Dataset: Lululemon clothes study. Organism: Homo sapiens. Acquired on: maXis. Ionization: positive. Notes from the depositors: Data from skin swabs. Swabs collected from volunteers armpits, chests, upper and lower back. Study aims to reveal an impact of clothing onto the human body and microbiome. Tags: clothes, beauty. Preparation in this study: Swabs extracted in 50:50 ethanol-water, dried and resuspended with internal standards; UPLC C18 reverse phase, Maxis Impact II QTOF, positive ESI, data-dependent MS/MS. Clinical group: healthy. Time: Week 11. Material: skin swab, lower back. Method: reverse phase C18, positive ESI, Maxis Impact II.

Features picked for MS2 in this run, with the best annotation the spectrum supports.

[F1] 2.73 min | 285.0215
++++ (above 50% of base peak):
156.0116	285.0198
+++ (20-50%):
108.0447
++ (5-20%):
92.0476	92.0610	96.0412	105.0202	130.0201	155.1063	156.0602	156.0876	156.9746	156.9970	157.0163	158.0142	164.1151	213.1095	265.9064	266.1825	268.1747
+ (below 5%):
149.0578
[M+H]+ of C10H9ClN4O2S: Sulfaclozine, Nc1ccc(S(=O)(=O)Nc2cncc(Cl)n2)cc1, or an isomer much like it. (p = 0.95).
Fragment ions: 108.0447 C6H6NO+; 156.0116 C6H6NO2S+; 285.0198 C10H10ClN4O2S+ precursor
Candidates for C10H9ClN4O2S [M+H]+, with the chance of each: Sulfaclozine, Nc1ccc(S(=O)(=O)Nc2cncc(Cl)n2)cc1, p=0.44; Sulfachloropyridazine, Nc1ccc(S(=O)(=O)Nc2ccc(Cl)nn2)cc1, p=0.28; sulfachlorpyrazine, Nc1ccc(S(=O)(=O)Nc2cnc(Cl)cn2)cc1, p=0.04; something else, p=0.24

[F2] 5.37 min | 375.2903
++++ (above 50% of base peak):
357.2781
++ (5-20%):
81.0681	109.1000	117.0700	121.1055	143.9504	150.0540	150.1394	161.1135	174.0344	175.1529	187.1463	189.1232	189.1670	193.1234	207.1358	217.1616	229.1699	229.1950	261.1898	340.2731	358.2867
Ion formula C24H39O3+; adduct and structure open. (p = 0.95).
Fragment ions: 81.0681 C6H9+; 109.1000 C8H13+; 117.0700 C9H9+; 187.1463 C14H19+; 193.1234 C12H17O2+; 207.1358 C13H19O2+; 229.1950 C17H25+; 357.2781 C24H37O2+ (loss of H2O)

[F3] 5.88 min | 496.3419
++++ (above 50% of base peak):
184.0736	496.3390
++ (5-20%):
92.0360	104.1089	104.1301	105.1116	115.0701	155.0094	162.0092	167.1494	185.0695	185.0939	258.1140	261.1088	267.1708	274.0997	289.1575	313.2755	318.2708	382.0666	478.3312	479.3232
Ion formula C24H51NO7P+; adduct and structure open. Class: Glycerophospholipids. (p = 0.98).
Fragment ions: 92.0360 C2H6NO3+; 104.1089 C5H14NO+; 155.0094 C3H8O5P+; 184.0736 C5H15NO4P+; 185.0939 C6H18O4P+; 261.1088 C8H22O7P+; 267.1708 C12H28O4P+; 313.2755 C19H37O3+; 478.3312 C24H49NO6P+ (loss of H2O); 496.3390 C24H51NO7P+ precursor

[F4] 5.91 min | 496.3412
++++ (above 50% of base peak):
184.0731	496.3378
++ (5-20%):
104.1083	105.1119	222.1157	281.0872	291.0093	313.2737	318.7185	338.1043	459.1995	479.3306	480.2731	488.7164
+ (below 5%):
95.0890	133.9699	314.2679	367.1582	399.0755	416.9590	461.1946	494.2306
Level 3: LPC 16:0 | C24H50NO7P | [M+H]+. The spectrum gives chain length, not branching or attachment site.
Fragment ions: 104.1083 C5H14NO+; 184.0731 C5H15NO4P+; 313.2737 C19H37O3+; 314.2679 C18H36NO3+; 496.3378 C24H51NO7P+ precursor
